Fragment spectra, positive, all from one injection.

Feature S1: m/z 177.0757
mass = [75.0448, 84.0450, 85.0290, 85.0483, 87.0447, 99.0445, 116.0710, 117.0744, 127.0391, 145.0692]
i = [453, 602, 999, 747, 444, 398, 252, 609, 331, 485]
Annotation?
Ion formula C7H13O5+; adduct and structure open. May be an in-source fragment. Estimated probability 1.00. Retention 56 s.
Peak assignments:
- 127.0391 C6H7O3+ (CH6O2 lost)
- 99.0445 C5H7O2+ (C2H6O3 lost)
- 87.0447 C4H7O2+ (C3H6O3 lost)
- 85.0290 C4H5O2+ (C3H8O3 lost)
- 75.0448 C3H7O2+

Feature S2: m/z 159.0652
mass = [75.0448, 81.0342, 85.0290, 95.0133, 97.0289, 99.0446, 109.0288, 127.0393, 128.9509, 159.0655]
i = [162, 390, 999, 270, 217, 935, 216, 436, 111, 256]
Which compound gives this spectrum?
Ion formula C7H11O4+; adduct and structure open. May be an in-source fragment. Estimated probability 1.00. Retention 57 s.
Peak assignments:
- 159.0655 C7H11O4+ (precursor)
- 127.0393 C6H7O3+ (CH4O lost)
- 109.0288 C6H5O2+ (CH6O2 lost)
- 99.0446 C5H7O2+ (C2H4O2 lost)
- 97.0289 C5H5O2+ (C2H6O2 lost)
- 95.0133 C5H3O2+ (C2H8O2 lost)
- 85.0290 C4H5O2+ (C3H6O2 lost)
- 81.0342 C5H5O+ (C2H6O3 lost)
- 75.0448 C3H7O2+ (C4H4O2 lost)

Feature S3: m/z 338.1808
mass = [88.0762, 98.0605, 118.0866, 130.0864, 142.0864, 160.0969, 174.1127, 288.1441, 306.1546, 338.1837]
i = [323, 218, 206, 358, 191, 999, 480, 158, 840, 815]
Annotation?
Ion C14H28NO8+, likely [M+H]+ of C14H27NO8; structure open. Estimated probability 0.98. Retention 57 s.
Peak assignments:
- 338.1837 C14H28NO8+ (precursor)
- 306.1546 C13H24NO7+ (CH4O lost)
- 288.1441 C13H22NO6+ (CH6O2 lost)
- 174.1127 C8H16NO3+
- 160.0969 C7H14NO3+
- 142.0864 C7H12NO2+
- 130.0864 C6H12NO2+
- 118.0866 C5H12NO2+
- 98.0605 C5H8NO+
- 88.0762 C4H10NO+

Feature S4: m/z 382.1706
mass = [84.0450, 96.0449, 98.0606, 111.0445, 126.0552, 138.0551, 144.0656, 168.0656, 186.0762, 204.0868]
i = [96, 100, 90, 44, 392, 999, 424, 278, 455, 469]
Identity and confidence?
Ion C15H28NO10+, likely [M+H]+ of C15H27NO10; structure open. Estimated probability 0.99. Retention 63 s.
Peak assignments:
- 204.0868 C8H14NO5+
- 186.0762 C8H12NO4+
- 168.0656 C8H10NO3+
- 144.0656 C6H10NO3+
- 138.0551 C7H8NO2+
- 126.0552 C6H8NO2+
- 111.0445 C6H7O2+
- 98.0606 C5H8NO+
- 96.0449 C5H6NO+
- 84.0450 C4H6NO+

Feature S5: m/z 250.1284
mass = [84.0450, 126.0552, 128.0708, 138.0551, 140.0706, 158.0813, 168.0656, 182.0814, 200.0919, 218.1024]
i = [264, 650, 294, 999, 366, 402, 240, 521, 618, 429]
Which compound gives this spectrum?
Ion C10H20NO6+, likely [M+H]+ of C10H19NO6; structure open. Estimated probability 0.96. Retention 65 s.
Peak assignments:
- 218.1024 C9H16NO5+ (CH4O lost)
- 200.0919 C9H14NO4+ (CH6O2 lost)
- 182.0814 C9H12NO3+ (CH8O3 lost)
- 168.0656 C8H10NO3+ (C2H10O3 lost)
- 158.0813 C7H12NO3+ (C3H8O3 lost)
- 140.0706 C7H10NO2+
- 138.0551 C7H8NO2+
- 128.0708 C6H10NO2+
- 126.0552 C6H8NO2+
- 84.0450 C4H6NO+

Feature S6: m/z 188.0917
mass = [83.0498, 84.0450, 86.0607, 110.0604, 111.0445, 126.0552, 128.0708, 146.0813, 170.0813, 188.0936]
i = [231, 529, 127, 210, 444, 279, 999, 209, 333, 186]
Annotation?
Ion formula C8H14NO4+; adduct and structure open. May be an in-source fragment. Estimated probability 1.00. Retention 68 s.
Peak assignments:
- 188.0936 C8H14NO4+ (precursor)
- 170.0813 C8H12NO3+ (H2O lost)
- 146.0813 C6H12NO3+ (C2H2O lost)
- 128.0708 C6H10NO2+ (C2H4O2 lost)
- 126.0552 C6H8NO2+ (C2H6O2 lost)
- 111.0445 C6H7O2+ (C2H7NO2 lost)
- 110.0604 C6H8NO+ (C2H6O3 lost)
- 86.0607 C4H8NO+
- 84.0450 C4H6NO+
- 83.0498 C5H7O+

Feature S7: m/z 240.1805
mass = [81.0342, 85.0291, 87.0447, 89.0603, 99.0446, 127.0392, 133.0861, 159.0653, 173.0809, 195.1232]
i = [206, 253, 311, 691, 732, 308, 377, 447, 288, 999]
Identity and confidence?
Ion C10H26NO5+, likely [M+NH4]+ of C10H22O5; structure open. Estimated probability 0.91. Retention 69 s.
Peak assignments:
- 195.1232 C8H19O5+ (C2H7N lost)
- 99.0446 C5H7O2+
- 89.0603 C4H9O2+
- 87.0447 C4H7O2+
- 85.0291 C4H5O2+
- 81.0342 C5H5O+

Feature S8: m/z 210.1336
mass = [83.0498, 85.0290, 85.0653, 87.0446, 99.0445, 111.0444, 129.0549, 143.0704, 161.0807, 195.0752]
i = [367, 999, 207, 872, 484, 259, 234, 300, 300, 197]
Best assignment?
Ion C8H20NO5+, likely [M+NH4]+ of C8H16O5; structure open. Class: Organooxygen compounds. Estimated probability 0.98. Retention 70 s.
Peak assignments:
- 161.0807 C7H13O4+ (CH7NO lost)
- 143.0704 C7H11O3+ (CH9NO2 lost)
- 129.0549 C6H9O3+ (C2H11NO2 lost)
- 111.0444 C6H7O2+ (C2H13NO3 lost)
- 99.0445 C5H7O2+
- 87.0446 C4H7O2+
- 85.0653 C5H9O+
- 85.0290 C4H5O2+
- 83.0498 C5H7O+

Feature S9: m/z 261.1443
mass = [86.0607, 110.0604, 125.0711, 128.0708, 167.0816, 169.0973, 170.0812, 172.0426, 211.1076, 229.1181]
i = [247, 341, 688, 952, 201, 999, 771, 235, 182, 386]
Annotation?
Ion C11H21N2O5+, likely [M+H]+ of C11H20N2O5; structure open. Estimated probability 0.98. Retention 71 s.
Peak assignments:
- 229.1181 C10H17N2O4+ (CH4O lost)
- 211.1076 C10H15N2O3+ (CH6O2 lost)
- 170.0812 C8H12NO3+ (C3H9NO2 lost)
- 169.0973 C8H13N2O2+ (C3H8O3 lost)
- 167.0816 C8H11N2O2+ (C3H10O3 lost)
- 128.0708 C6H10NO2+
- 125.0711 C6H9N2O+
- 110.0604 C6H8NO+
- 86.0607 C4H8NO+

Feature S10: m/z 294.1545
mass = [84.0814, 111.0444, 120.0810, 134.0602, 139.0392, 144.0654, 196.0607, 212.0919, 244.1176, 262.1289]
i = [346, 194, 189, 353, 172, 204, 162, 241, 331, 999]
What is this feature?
Ion C12H24NO7+, likely [M+H]+ of C12H23NO7; structure open. Estimated probability 0.95. Retention 72 s.
Peak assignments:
- 262.1289 C11H20NO6+ (CH4O lost)
- 212.0919 C10H14NO4+ (C2H10O3 lost)
- 196.0607 C9H10NO4+ (C3H14O3 lost)
- 144.0654 C6H10NO3+
- 139.0392 C7H7O3+
- 134.0602 C8H8NO+
- 120.0810 C8H10N+
- 111.0444 C6H7O2+
- 84.0814 C5H10N+

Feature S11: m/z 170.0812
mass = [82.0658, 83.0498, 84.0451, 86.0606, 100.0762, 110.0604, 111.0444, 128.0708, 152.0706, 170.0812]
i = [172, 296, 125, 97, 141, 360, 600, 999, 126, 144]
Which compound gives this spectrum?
Ion formula C8H12NO3+; adduct and structure open. May be an in-source fragment. Estimated probability 1.00. Retention 74 s.
Peak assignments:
- 170.0812 C8H12NO3+ (precursor)
- 152.0706 C8H10NO2+ (H2O lost)
- 128.0708 C6H10NO2+ (C2H2O lost)
- 111.0444 C6H7O2+ (C2H5NO lost)
- 110.0604 C6H8NO+ (C2H4O2 lost)
- 100.0762 C5H10NO+ (C3H2O2 lost)
- 86.0606 C4H8NO+ (C4H4O2 lost)
- 84.0451 C4H6NO+ (C4H6O2 lost)
- 83.0498 C5H7O+ (C3H5NO2 lost)
- 82.0658 C5H8N+ (C3H4O3 lost)

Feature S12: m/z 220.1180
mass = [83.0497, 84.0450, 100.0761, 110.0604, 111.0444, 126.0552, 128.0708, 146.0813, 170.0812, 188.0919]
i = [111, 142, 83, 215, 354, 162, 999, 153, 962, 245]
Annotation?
Ion formula C9H18NO5+; adduct and structure open. Estimated probability 1.00. Retention 79 s.
Peak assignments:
- 188.0919 C8H14NO4+ (CH4O lost)
- 170.0812 C8H12NO3+ (CH6O2 lost)
- 146.0813 C6H12NO3+ (C3H6O2 lost)
- 128.0708 C6H10NO2+ (C3H8O3 lost)
- 126.0552 C6H8NO2+ (C3H10O3 lost)
- 111.0444 C6H7O2+
- 110.0604 C6H8NO+
- 100.0761 C5H10NO+
- 84.0450 C4H6NO+
- 83.0497 C5H7O+

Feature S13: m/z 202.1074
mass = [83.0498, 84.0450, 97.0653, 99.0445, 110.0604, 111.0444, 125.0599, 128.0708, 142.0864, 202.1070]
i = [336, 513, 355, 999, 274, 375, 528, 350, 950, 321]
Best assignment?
Ion formula C9H16NO4+; adduct and structure open. May be an in-source fragment. Estimated probability 1.00. Retention 79 s.
Peak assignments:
- 202.1070 C9H16NO4+ (precursor)
- 142.0864 C7H12NO2+ (C2H4O2 lost)
- 128.0708 C6H10NO2+ (C3H6O2 lost)
- 125.0599 C7H9O2+ (C2H7NO2 lost)
- 111.0444 C6H7O2+ (C3H9NO2 lost)
- 110.0604 C6H8NO+ (C3H8O3 lost)
- 99.0445 C5H7O2+
- 97.0653 C6H9O+
- 84.0450 C4H6NO+
- 83.0498 C5H7O+

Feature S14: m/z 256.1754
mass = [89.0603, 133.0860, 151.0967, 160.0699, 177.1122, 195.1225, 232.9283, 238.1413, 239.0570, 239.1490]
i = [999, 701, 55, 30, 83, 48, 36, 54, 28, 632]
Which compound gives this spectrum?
pentaethylene glycol, OCCOCCOCCOCCOCCO; C10H22O6, [M+NH4]+. No standard was run. Estimated probability 0.91. Retention 88 s.
Candidates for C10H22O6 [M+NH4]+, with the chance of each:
- pentaethylene glycol, OCCOCCOCCOCCOCCO (0.91)
- other (0.09)
Peak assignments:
- 239.1490 C10H23O6+ (NH3 lost)
- 195.1225 C8H19O5+ (C2H7NO lost)
- 177.1122 C8H17O4+ (C2H9NO2 lost)
- 151.0967 C6H15O4+
- 89.0603 C4H9O2+

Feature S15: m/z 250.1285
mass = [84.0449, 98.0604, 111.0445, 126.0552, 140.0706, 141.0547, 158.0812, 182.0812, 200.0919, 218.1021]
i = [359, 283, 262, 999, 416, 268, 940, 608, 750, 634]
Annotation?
Ion C10H20NO6+, likely [M+H]+ of C10H19NO6; structure open. Estimated probability 0.98. Retention 90 s.
Peak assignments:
- 218.1021 C9H16NO5+ (CH4O lost)
- 200.0919 C9H14NO4+ (CH6O2 lost)
- 182.0812 C9H12NO3+ (CH8O3 lost)
- 158.0812 C7H12NO3+ (C3H8O3 lost)
- 141.0547 C7H9O3+
- 140.0706 C7H10NO2+
- 126.0552 C6H8NO2+
- 111.0445 C6H7O2+
- 98.0604 C5H8NO+
- 84.0449 C4H6NO+

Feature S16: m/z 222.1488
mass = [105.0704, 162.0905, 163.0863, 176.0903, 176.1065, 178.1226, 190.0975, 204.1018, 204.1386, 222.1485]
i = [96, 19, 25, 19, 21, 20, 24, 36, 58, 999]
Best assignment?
Ion formula C13H20NO2+; adduct and structure open. Estimated probability 1.00. Retention 96 s.
Peak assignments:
- 222.1485 C13H20NO2+ (precursor)
- 204.1386 C13H18NO+ (H2O lost)
- 178.1226 C11H16NO+ (C2H4O lost)
- 105.0704 C8H9+

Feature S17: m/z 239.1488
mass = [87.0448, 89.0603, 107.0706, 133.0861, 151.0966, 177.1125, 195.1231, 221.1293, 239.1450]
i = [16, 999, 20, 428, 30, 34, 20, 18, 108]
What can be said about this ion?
Ion formula C10H23O6+; adduct and structure open. May be an in-source fragment. Estimated probability 1.00. Retention 103 s.
Peak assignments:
- 89.0603 C4H9O2+

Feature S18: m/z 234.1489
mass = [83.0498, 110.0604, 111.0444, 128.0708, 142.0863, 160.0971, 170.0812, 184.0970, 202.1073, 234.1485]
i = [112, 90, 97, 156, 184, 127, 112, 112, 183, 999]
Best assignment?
Ion formula C14H20NO2+; adduct and structure open. Estimated probability 1.00. Retention 104 s.
Peak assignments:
- 234.1485 C14H20NO2+ (precursor)
- 142.0863 C7H12NO2+ (C7H8 lost)
- 128.0708 C6H10NO2+
- 111.0444 C6H7O2+
- 110.0604 C6H8NO+
- 83.0498 C5H7O+

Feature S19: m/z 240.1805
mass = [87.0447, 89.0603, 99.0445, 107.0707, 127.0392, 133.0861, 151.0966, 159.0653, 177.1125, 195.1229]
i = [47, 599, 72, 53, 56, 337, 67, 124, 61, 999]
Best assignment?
Ion C10H26NO5+, likely [M+NH4]+ of C10H22O5; structure open. Estimated probability 0.91. Retention 106 s.
Peak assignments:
- 195.1229 C8H19O5+ (C2H7N lost)
- 177.1125 C8H17O4+ (C2H9NO lost)
- 151.0966 C6H15O4+ (C4H11NO lost)
- 107.0707 C4H11O3+
- 99.0445 C5H7O2+
- 89.0603 C4H9O2+
- 87.0447 C4H7O2+

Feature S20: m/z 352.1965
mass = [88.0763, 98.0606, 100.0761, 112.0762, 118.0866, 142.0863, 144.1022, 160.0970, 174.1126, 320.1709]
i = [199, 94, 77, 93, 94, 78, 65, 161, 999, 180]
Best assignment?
Ion C15H30NO8+, likely [M+H]+ of C15H29NO8; structure open. Class: Organooxygen compounds. Estimated probability 0.97. Retention 116 s.
Peak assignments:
- 320.1709 C14H26NO7+ (CH4O lost)
- 174.1126 C8H16NO3+
- 160.0970 C7H14NO3+
- 144.1022 C7H14NO2+
- 142.0863 C7H12NO2+
- 118.0866 C5H12NO2+
- 112.0762 C6H10NO+
- 100.0761 C5H10NO+
- 98.0606 C5H8NO+
- 88.0763 C4H10NO+

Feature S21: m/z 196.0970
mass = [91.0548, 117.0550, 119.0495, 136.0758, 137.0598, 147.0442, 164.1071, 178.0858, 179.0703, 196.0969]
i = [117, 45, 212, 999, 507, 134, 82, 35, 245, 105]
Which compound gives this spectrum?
Tyrosine methyl ester, C10H13NO3, [M+H]+, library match (level 2). SMILES COC(=O)C(N)Cc1ccc(O)cc1. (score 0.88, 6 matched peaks). Retention 120 s.
Peak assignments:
- 196.0969 C10H14NO3+ (precursor)
- 179.0703 C10H11O3+ (NH3 lost)
- 147.0442 C9H7O2+ (CH7NO lost)
- 137.0598 C8H9O2+ (C2H5NO lost)
- 136.0758 C8H10NO+ tyrosine immonium
- 119.0495 C8H7O+ (C2H7NO2 lost)
- 91.0548 C7H7+ benzyl/tropylium

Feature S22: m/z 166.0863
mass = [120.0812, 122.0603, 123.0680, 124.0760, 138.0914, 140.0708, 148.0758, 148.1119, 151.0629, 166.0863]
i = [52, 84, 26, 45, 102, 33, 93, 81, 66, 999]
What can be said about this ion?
Ion formula C9H12NO2+; adduct and structure open. Estimated probability 1.00. Retention 122 s.
Peak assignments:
- 166.0863 C9H12NO2+ (precursor)
- 151.0629 C8H9NO2+•
- 148.0758 C9H10NO+ (H2O lost)
- 140.0708 C7H10NO2+ (C2H2 lost)
- 138.0914 C8H12NO+ (CO lost)
- 124.0760 C7H10NO+ (C2H2O lost)
- 123.0680 C7H9NO+•
- 122.0603 C7H8NO+ (C2H4O lost)
- 120.0812 C8H10N+ (CH2O2 lost)

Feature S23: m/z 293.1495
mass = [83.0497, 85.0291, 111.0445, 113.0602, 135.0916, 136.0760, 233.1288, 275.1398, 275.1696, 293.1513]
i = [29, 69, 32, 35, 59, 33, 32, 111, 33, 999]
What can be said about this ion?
Ion C15H21N2O4+, likely [M+H]+ of C15H20N2O4; structure open. Estimated probability 0.83. Retention 122 s.
Candidates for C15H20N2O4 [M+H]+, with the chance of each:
- Epiderstatin, CC1CC(C)C(O)=NC1=CC(=O)CC1CC(=O)N=C(O)C1 (0.42)
- CC1(C)CC(=O)C(C(=N)CC2CC(=O)NC(=O)C2)=C(O)C1 (0.05)
- other (0.53)
Peak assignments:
- 293.1513 C15H21N2O4+ (precursor)
- 275.1398 C15H19N2O3+ (H2O lost)
- 233.1288 C13H17N2O2+ (C2H4O2 lost)
- 136.0760 C8H10NO+
- 135.0916 C8H11N2+
- 113.0602 C6H9O2+
- 111.0445 C6H7O2+
- 85.0291 C4H5O2+
- 83.0497 C5H7O+

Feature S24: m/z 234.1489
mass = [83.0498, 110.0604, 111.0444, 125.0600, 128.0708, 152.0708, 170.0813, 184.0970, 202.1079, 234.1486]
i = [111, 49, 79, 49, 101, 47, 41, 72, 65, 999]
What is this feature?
Ion formula C14H20NO2+; adduct and structure open. Estimated probability 0.97. Retention 125 s.
Peak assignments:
- 234.1486 C14H20NO2+ (precursor)
- 152.0708 C8H10NO2+ (C6H10 lost)
- 128.0708 C6H10NO2+
- 125.0600 C7H9O2+
- 111.0444 C6H7O2+
- 110.0604 C6H8NO+
- 83.0498 C5H7O+

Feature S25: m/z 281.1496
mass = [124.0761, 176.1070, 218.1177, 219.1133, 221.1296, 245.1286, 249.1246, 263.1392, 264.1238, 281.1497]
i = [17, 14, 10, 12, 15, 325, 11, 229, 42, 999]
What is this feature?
Ion formula C14H21N2O4+; adduct and structure open. Estimated probability 0.99. Retention 127 s.
Candidates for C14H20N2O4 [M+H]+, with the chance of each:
- NCCCC(NC(Cc1ccccc1)C(=O)O)C(=O)O (0.16)
- 2,5-bis(propylamino)terephthalic acid, CCCNc1cc(C(=O)O)c(NCCC)cc1C(=O)O (0.09)
- other (0.75)
Peak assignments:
- 281.1497 C14H21N2O4+ (precursor)
- 264.1238 C14H18NO4+ (NH3 lost)
- 263.1392 C14H19N2O3+ (H2O lost)
- 245.1286 C14H17N2O2+ (2 H2O lost)
- 221.1296 C12H17N2O2+ (C2H4O2 lost)
- 176.1070 C11H14NO+
- 124.0761 C7H10NO+

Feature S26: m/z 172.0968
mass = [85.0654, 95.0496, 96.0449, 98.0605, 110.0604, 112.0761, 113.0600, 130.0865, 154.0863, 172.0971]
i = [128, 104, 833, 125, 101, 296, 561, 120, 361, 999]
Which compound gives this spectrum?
Ion formula C8H14NO3+; adduct and structure open. Estimated probability 0.99. Retention 128 s.
Peak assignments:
- 172.0971 C8H14NO3+ (precursor)
- 154.0863 C8H12NO2+ (H2O lost)
- 130.0865 C6H12NO2+ (C2H2O lost)
- 113.0600 C6H9O2+ (C2H5NO lost)
- 112.0761 C6H10NO+ (C2H4O2 lost)
- 110.0604 C6H8NO+ (C2H6O2 lost)
- 98.0605 C5H8NO+ (C3H6O2 lost)
- 96.0449 C5H6NO+ (C3H8O2 lost)
- 95.0496 C6H7O+ (C2H7NO2 lost)
- 85.0654 C5H9O+ (C3H5NO2 lost)

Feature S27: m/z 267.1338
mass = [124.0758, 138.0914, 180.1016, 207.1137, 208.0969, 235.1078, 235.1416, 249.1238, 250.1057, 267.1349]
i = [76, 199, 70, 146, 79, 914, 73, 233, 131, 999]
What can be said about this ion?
Ion formula C13H19N2O4+; adduct and structure open. Estimated probability 0.93. Retention 129 s.
Peak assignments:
- 267.1349 C13H19N2O4+ (precursor)
- 249.1238 C13H17N2O3+ (H2O lost)
- 235.1078 C12H15N2O3+ (CH4O lost)
- 208.0969 C11H14NO3+ (C2H5NO lost)
- 207.1137 C11H15N2O2+ (C2H4O2 lost)
- 180.1016 C10H14NO2+ (C3H5NO2 lost)
- 138.0914 C8H12NO+
- 124.0758 C7H10NO+

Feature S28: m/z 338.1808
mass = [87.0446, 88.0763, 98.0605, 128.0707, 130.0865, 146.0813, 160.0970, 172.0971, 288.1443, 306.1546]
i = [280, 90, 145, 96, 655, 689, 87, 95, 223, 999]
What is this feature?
Ion C14H28NO8+, likely [M+H]+ of C14H27NO8; structure open. Estimated probability 1.00. Retention 130 s.
Peak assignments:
- 306.1546 C13H24NO7+ (CH4O lost)
- 288.1443 C13H22NO6+ (CH6O2 lost)
- 172.0971 C8H14NO3+
- 160.0970 C7H14NO3+
- 146.0813 C6H12NO3+
- 130.0865 C6H12NO2+
- 128.0707 C6H10NO2+
- 98.0605 C5H8NO+
- 88.0763 C4H10NO+
- 87.0446 C4H7O2+

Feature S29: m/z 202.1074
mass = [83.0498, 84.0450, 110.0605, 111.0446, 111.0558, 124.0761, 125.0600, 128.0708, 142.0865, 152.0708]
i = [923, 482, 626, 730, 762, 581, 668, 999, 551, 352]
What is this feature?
Ion formula C9H16NO4+; adduct and structure open. May be an in-source fragment. Estimated probability 1.00. Retention 130 s.
Peak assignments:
- 152.0708 C8H10NO2+ (CH6O2 lost)
- 142.0865 C7H12NO2+ (C2H4O2 lost)
- 128.0708 C6H10NO2+ (C3H6O2 lost)
- 125.0600 C7H9O2+ (C2H7NO2 lost)
- 124.0761 C7H10NO+ (C2H6O3 lost)
- 111.0446 C6H7O2+ (C3H9NO2 lost)
- 110.0605 C6H8NO+ (C3H8O3 lost)
- 84.0450 C4H6NO+
- 83.0498 C5H7O+

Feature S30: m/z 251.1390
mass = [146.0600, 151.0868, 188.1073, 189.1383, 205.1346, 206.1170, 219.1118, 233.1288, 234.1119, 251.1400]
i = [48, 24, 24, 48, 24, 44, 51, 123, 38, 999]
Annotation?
Ion formula C13H19N2O3+; adduct and structure open. Estimated probability 0.99. Retention 130 s.
Peak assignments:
- 251.1400 C13H19N2O3+ (precursor)
- 233.1288 C13H17N2O2+ (H2O lost)
- 205.1346 C12H17N2O+ (CH2O2 lost)
- 189.1383 C12H17N2+ (CH2O3 lost)
- 188.1073 C12H14NO+ (CH5NO2 lost)
- 151.0868 C8H11N2O+
- 146.0600 C9H8NO+

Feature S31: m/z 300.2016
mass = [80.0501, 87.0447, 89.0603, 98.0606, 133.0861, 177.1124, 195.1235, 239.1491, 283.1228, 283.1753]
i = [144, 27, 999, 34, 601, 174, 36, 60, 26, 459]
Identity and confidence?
Hexaethylene glycol, OCCOCCOCCOCCOCCOCCO; C12H26O7, [M+NH4]+. No standard was run. Estimated probability 0.94. Retention 132 s.
Candidates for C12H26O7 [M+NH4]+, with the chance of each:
- Hexaethylene glycol, OCCOCCOCCOCCOCCOCCO (0.94)
- other (0.06)
Peak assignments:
- 283.1753 C12H27O7+ (NH3 lost)
- 239.1491 C10H23O6+ (C2H7NO lost)
- 89.0603 C4H9O2+

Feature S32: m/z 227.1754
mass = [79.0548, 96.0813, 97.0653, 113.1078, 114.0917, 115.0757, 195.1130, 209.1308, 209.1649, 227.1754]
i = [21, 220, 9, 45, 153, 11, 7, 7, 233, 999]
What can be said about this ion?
Ion formula C12H23N2O2+; adduct and structure open. Estimated probability 0.99. Retention 135 s.
Peak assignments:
- 227.1754 C12H23N2O2+ (precursor)
- 209.1649 C12H21N2O+ (H2O lost)
- 115.0757 C6H11O2+
- 114.0917 C6H12NO+
- 113.1078 C6H13N2+
- 96.0813 C6H10N+
- 79.0548 C6H7+

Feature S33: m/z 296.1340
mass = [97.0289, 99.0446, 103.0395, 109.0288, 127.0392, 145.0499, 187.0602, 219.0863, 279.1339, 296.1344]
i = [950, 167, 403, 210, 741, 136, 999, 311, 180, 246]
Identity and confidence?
Ion C11H22NO8+, likely [M+NH4]+ of C11H18O8; structure open. Estimated probability 0.98. Retention 138 s.
Peak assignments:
- 296.1344 C11H22NO8+ (precursor)
- 219.0863 C9H15O6+ (C2H7NO2 lost)
- 187.0602 C8H11O5+
- 145.0499 C6H9O4+
- 127.0392 C6H7O3+
- 109.0288 C6H5O2+
- 103.0395 C4H7O3+
- 99.0446 C5H7O2+
- 97.0289 C5H5O2+

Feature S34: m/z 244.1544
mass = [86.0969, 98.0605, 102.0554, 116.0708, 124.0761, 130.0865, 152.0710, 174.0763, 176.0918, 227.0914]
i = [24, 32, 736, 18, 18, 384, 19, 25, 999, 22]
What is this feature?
Ion formula C12H22NO4+; adduct and structure open. Class: Carboxylic acids and derivatives. Estimated probability 1.00. Retention 139 s.
Peak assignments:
- 176.0918 C7H14NO4+ (C5H8 lost)
- 130.0865 C6H12NO2+
- 102.0554 C4H8NO2+

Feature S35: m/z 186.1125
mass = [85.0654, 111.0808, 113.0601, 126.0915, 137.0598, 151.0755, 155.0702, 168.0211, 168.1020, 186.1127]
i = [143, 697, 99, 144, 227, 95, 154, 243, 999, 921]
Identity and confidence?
Ion formula C9H16NO3+; adduct and structure open. Estimated probability 1.00. Retention 141 s.
Peak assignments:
- 186.1127 C9H16NO3+ (precursor)
- 168.1020 C9H14NO2+ (H2O lost)
- 155.0702 C8H11O3+ (CH5N lost)
- 151.0755 C9H11O2+ (H2O + NH3 lost)
- 137.0598 C8H9O2+ (CH7NO lost)
- 126.0915 C7H12NO+ (C2H4O2 lost)
- 113.0601 C6H9O2+ (C3H7NO lost)
- 111.0808 C7H11O+ (C2H5NO2 lost)
- 85.0654 C5H9O+

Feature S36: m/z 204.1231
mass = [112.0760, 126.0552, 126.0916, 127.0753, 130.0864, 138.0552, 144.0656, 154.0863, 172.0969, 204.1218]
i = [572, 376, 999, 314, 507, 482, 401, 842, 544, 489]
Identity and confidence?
Ion formula C9H18NO4+; adduct and structure open. Estimated probability 1.00. Retention 142 s.
Peak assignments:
- 204.1218 C9H18NO4+ (precursor)
- 172.0969 C8H14NO3+ (CH4O lost)
- 154.0863 C8H12NO2+ (CH6O2 lost)
- 144.0656 C6H10NO3+ (C3H8O lost)
- 138.0552 C7H8NO2+ (C2H10O2 lost)
- 130.0864 C6H12NO2+ (C3H6O2 lost)
- 127.0753 C7H11O2+ (C2H7NO2 lost)
- 126.0916 C7H12NO+ (C2H6O3 lost)
- 126.0552 C6H8NO2+ (C3H10O2 lost)
- 112.0760 C6H10NO+ (C3H8O3 lost)

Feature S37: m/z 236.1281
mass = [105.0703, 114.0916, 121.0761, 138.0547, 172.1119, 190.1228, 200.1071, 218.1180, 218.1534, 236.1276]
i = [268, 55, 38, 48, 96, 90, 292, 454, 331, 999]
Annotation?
Ion formula C13H18NO3+; adduct and structure open. Estimated probability 0.98. Retention 143 s.
Peak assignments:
- 236.1276 C13H18NO3+ (precursor)
- 218.1180 C13H16NO2+ (H2O lost)
- 200.1071 C13H14NO+ (2 H2O lost)
- 190.1228 C12H16NO+ (CH2O2 lost)
- 172.1119 C12H14N+ (CH2O2 + H2O lost)
- 138.0547 C7H8NO2+ (C6H10O lost)
- 114.0916 C6H12NO+
- 105.0703 C8H9+

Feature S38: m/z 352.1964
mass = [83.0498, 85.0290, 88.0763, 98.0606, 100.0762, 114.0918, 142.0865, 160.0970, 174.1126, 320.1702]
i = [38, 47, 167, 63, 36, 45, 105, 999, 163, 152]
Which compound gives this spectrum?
Ion C15H30NO8+, likely [M+H]+ of C15H29NO8; structure open. Class: Organooxygen compounds. Estimated probability 0.96. Retention 144 s.
Peak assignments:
- 320.1702 C14H26NO7+ (CH4O lost)
- 174.1126 C8H16NO3+
- 160.0970 C7H14NO3+
- 142.0865 C7H12NO2+
- 114.0918 C6H12NO+
- 98.0606 C5H8NO+
- 88.0763 C4H10NO+
- 85.0290 C4H5O2+

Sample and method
Source given for the study: environmental samples
Mass spectrometer: Q Exactive
Material: seawater dissolved organic matter
Extract: solid-phase extraction, PPL cartridge
Setting: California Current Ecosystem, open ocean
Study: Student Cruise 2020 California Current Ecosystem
